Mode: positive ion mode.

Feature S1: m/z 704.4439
strong (>30%): 229.144 [C12H21O4+]
medium (5-30%): 87.044 [C4H7O2+] 89.060 [C4H9O2+] 97.101 [C7H13+] 125.096 [C8H13O+] 133.086 177.113 [C8H17O4+]
weak (<5%): 99.044 [C5H7O2+] 117.055 215.128
Call: C32H66NO15+; most likely C32H62O15 as [M+NH4]+. No structure assigned. Likely class: Fatty Acyls. Confidence 0.99. It comes off at 8.2 min.
Possible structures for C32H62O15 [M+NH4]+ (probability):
COC(=O)CCCCCCCC(=O)OCCOCCOCCOCCOCCOCCOCCOCCOCCOCCOCCO (in silico) (0.16)
other (0.84)

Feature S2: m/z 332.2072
strong (>30%): 156.066 [C7H10NO3+]
medium (5-30%): 114.055 [C5H8NO2+] 129.018 [C5H5O4+] 184.061 230.139 [C11H20NO4+]
weak (<5%): 128.071 166.050 [C8H8NO3+] 185.081 258.134 332.204 [C16H30NO6+ precursor]
Call: C16H30NO6+; most likely C16H29NO6 as [M+H]+. No structure assigned. Confidence 0.98. It comes off at 9.0 min.

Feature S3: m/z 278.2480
strong (>30%): 233.190 [C16H25O+] 278.248 [C18H32NO+ precursor]
weak (<5%): 135.081 162.104 163.112 [C11H15O+] 177.128 260.237
Call: The ion is C18H32NO+. Likely class: Benzene and substituted derivatives. Confidence 1.00. It comes off at 8.4 min.

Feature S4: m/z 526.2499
strong (>30%): 129.018 [C5H5O4+] 157.013 [C6H5O5+] 185.081 [C9H13O4+]
medium (5-30%): 99.044 [C5H7O2+] 127.039 [C6H7O3+] 139.003 187.060 [C8H11O5+] 213.076 [C10H13O5+] 217.034 [C8H9O7+] 259.154 [C13H23O5+]
Call: C22H40NO13+; most likely C22H36O13 as [M+NH4]+. No structure assigned. Confidence 0.96. It comes off at 7.9 min.

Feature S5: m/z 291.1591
strong (>30%): 151.076 [C9H11O2+] 153.091 [C9H13O2+] 227.143 [C16H19O+] 245.154 [C16H21O2+] 291.158 [C17H23O4+ precursor]
medium (5-30%): 93.070 [C7H9+] 107.086 [C8H11+] 123.081 [C8H11O+] 217.159 [C15H21O+] 273.148
Call: The ion is C17H23O4+. Confidence 1.00. It comes off at 8.1 min.

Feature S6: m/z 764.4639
strong (>30%): 87.044 [C4H7O2+] 89.060 [C4H9O2+] 99.044 [C5H7O2+] 131.070 [C6H11O3+]
medium (5-30%): 99.080 [C6H11O+] 103.076 [C5H11O2+] 117.055 [C5H9O3+] 133.086 143.107 [C8H15O2+] 175.097 [C8H15O4+]
Call: C34H70NO17+; most likely C34H66O17 as [M+NH4]+. No structure assigned. Confidence 0.96. It comes off at 7.8 min.
Possible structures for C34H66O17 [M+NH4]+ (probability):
COC(=O)CCOCCOCCOCCOCCOCCOCCOCCOCCOCCOCCOCCOCCOCC(=O)OC(C)(C)C (0.16)
C=COCCOCCOCCOCCOCCOCCOCCOCCOCCOCCOCCOCCOCCOCCOCCC(=O)OC (in silico) (0.07)
other (0.77)

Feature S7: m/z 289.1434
strong (>30%): 93.070 [C7H9+] 105.070 [C8H9+] 151.076 [C9H11O2+] 207.117 [C16H15+] 225.128 [C16H17O+] 243.138 [C16H19O2+] 289.143 [C17H21O4+ precursor]
medium (5-30%): 107.086 [C8H11+] 121.065 [C8H9O+] 197.133 [C15H17+]
Call: The ion is C17H21O4+. Confidence 1.00. It comes off at 7.8 min.

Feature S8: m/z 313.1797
strong (>30%): 159.081 [C11H11O+] 185.096 [C13H13O+] 313.180 [C20H25O3+ precursor]
medium (5-30%): 157.102 [C12H13+] 211.112 [C15H15O+] 267.175 [C19H23O+]
weak (<5%): 145.065 [C10H9O+] 197.097 [C14H13O+] 203.107 [C13H15O2+] 252.151
Call: The ion is C20H25O3+. Likely class: Prenol lipids. Confidence 1.00. It comes off at 8.1 min.

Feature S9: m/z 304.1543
strong (>30%): 147.044 [C9H7O2+] 223.112 [C16H15O+] 241.122 [C16H17O2+] 287.128 [C17H19O4+]
medium (5-30%): 149.060 [C9H9O2+] 269.117 [C17H17O3+]
weak (<5%): 173.060 207.117 208.088 304.154 [C17H22NO4+ precursor]
Call: C17H22NO4+; most likely C17H18O4 as [M+NH4]+. No structure assigned. Confidence 0.96. It comes off at 8.1 min.

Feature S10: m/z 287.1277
strong (>30%): 129.018 [C5H5O4+] 139.003 143.034 [C6H7O4+] 147.044 [C9H7O2+] 223.112 [C16H15O+]
medium (5-30%): 157.013 171.029 185.081 [C9H13O4+] 241.123 [C16H17O2+] 287.127 [C17H19O4+ precursor]
Call: The ion is C17H19O4+. Confidence 1.00. It comes off at 8.4 min.

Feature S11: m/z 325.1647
strong (>30%): 137.060 [C8H9O2+] 167.071 [C9H11O3+] 205.123 [C13H17O2+] 233.118 [C14H17O3+] 251.128 [C14H19O4+]
medium (5-30%): 187.112 [C13H15O+] 215.107 [C14H15O2+] 229.123 [C15H17O2+] 257.117 [C16H17O3+] 275.128 [C16H19O4+]
Call: C17H25O6+; most likely C17H24O6 as [M+H]+. No structure assigned. Confidence 0.86. It comes off at 7.8 min.

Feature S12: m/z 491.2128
strong (>30%): 129.018 [C5H5O4+] 157.013 [C6H5O5+] 185.081 [C9H13O4+]
medium (5-30%): 81.034 [C5H5O+] 85.029 [C4H5O2+] 99.044 [C5H7O2+] 127.039 [C6H7O3+] 139.003 187.060 [C8H11O5+] 213.076 [C10H13O5+]
Call: The ion is C22H35O12+. Confidence 0.91. It comes off at 7.9 min.

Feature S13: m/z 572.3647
strong (>30%): 229.144 [C12H21O4+]
medium (5-30%): 89.060 [C4H9O2+] 125.096 [C8H13O+] 133.086
weak (<5%): 87.044 [C4H7O2+] 97.101 [C7H13+] 99.044 107.086 177.112 215.128 [C11H19O4+]
Call: C26H54NO12+; most likely C26H50O12 as [M+NH4]+. No structure assigned. Confidence 0.98. It comes off at 8.0 min.
Possible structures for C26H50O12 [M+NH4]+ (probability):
O=C(CCCCCCCCC(=O)OCCOCCOCCOCCO)OCCOCCOCCOCCO (0.10)
O=C(O)CCCCCCCCC(=O)OCCOCCOCCOCCOCCOCCOCCOCCO (in silico) (0.08)
COC(=O)CCCCCCCC(=O)OCCOCCOCCOCCOCCOCCOCCOCCO (in silico) (0.06)
other (0.76)

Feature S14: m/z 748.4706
strong (>30%): 89.060 [C4H9O2+] 229.144 [C12H21O4+]
medium (5-30%): 87.044 [C4H7O2+] 97.101 [C7H13+] 99.044 [C5H7O2+] 117.055 [C5H9O3+] 125.097 [C8H13O+] 133.086 177.113 [C8H17O4+]
weak (<5%): 215.128 [C11H19O4+]
Call: C34H70NO16+; most likely C34H66O16 as [M+NH4]+. No structure assigned. Confidence 0.95. It comes off at 8.2 min.
Possible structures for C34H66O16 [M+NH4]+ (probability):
COC(=O)CCCCCCCC(=O)OCCOCCOCCOCCOCCOCCOCCOCCOCCOCCOCCOCCO (in silico) (0.09)
O=C(O)CCCCCCCCC(=O)OCCOCCOCCOCCOCCOCCOCCOCCOCCOCCOCCOCCO (in silico) (0.03)
other (0.88)

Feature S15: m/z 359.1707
strong (>30%): 129.018 [C5H5O4+] 143.034 [C6H7O4+] 171.029 [C7H7O5+] 183.065 [C9H11O4+] 185.081 [C9H13O4+]
medium (5-30%): 139.003 157.013 [C6H5O5+] 215.092 [C10H15O5+] 217.107 [C10H17O5+] 257.138 [C13H21O5+]
Call: C17H27O8+; most likely C17H26O8 as [M+H]+. No structure assigned. Likely class: Carboxylic acids and derivatives. Confidence 0.85. It comes off at 8.5 min.

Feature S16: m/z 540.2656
strong (>30%): 129.018 [C5H5O4+] 157.014 [C6H5O5+] 185.081 [C9H13O4+]
medium (5-30%): 127.039 [C6H7O3+] 139.003 187.061 [C8H11O5+] 213.076 [C10H13O5+] 217.035 [C8H9O7+] 259.154 [C13H23O5+] 273.097 [C12H17O7+]
Call: C23H42NO13+; most likely C23H38O13 as [M+NH4]+. No structure assigned. Confidence 0.95. It comes off at 8.7 min.

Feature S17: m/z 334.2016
strong (>30%): 105.070 [C8H9+] 107.086 [C8H11+] 123.081 [C8H11O+] 151.076 [C9H11O2+] 215.092 289.143 [C17H21O4+] 302.140 302.248 316.198 316.263
Call: The ion is C19H28NO4+. Confidence 0.93. It comes off at 7.8 min.

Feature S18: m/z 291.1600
strong (>30%): 123.081 [C8H11O+] 151.076 [C9H11O2+] 153.091 [C9H13O2+] 189.091 [C12H13O2+] 217.123 [C14H17O2+] 231.138 [C15H19O2+] 241.123 [C16H17O2+] 245.154 [C16H21O2+] 259.133 [C16H19O3+] 291.159 [C17H23O4+ precursor]
Call: The ion is C17H23O4+. Confidence 0.97. It comes off at 8.7 min.

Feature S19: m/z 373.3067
strong (>30%): 115.087 [C5H11N2O+] 270.243 [C16H32NO2+]
medium (5-30%): 107.086 [C8H11+] 121.101 [C9H13+] 130.086 [C6H12NO2+] 145.101 [C11H13+] 256.228 [C15H30NO2+] 323.270 [C19H35N2O2+] 341.175 355.295 [C20H39N2O3+]
Call: C20H41N2O4+; most likely C20H40N2O4 as [M+H]+. No structure assigned. Confidence 0.89. It comes off at 8.9 min.
Possible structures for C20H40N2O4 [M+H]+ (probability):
CCCCCCCCCCCCC(O)CC(=O)NC(CCCN)C(=O)O (in silico) (0.14)
other (0.86)

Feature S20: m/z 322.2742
strong (>30%): 101.060 [C5H9O2+] 118.086 [C5H12NO2+] 130.086 [C6H12NO2+] 184.133 [C10H18NO2+] 186.149 [C10H20NO2+] 252.196 [C15H26NO2+] 254.212 [C15H28NO2+] 322.274 [C20H36NO2+ precursor]
medium (5-30%): 116.071 [C5H10NO2+] 198.149 [C11H20NO2+]
Call: The ion is C20H36NO2+. Confidence 0.95. It comes off at 8.0 min.

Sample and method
Source given for the study: environmental samples
Instrument: Q Exactive
Study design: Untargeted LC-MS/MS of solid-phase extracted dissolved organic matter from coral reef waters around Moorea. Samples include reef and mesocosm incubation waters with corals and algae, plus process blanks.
Extract: solid-phase extraction (PPL)
Setting: coral reef, Moorea
Material: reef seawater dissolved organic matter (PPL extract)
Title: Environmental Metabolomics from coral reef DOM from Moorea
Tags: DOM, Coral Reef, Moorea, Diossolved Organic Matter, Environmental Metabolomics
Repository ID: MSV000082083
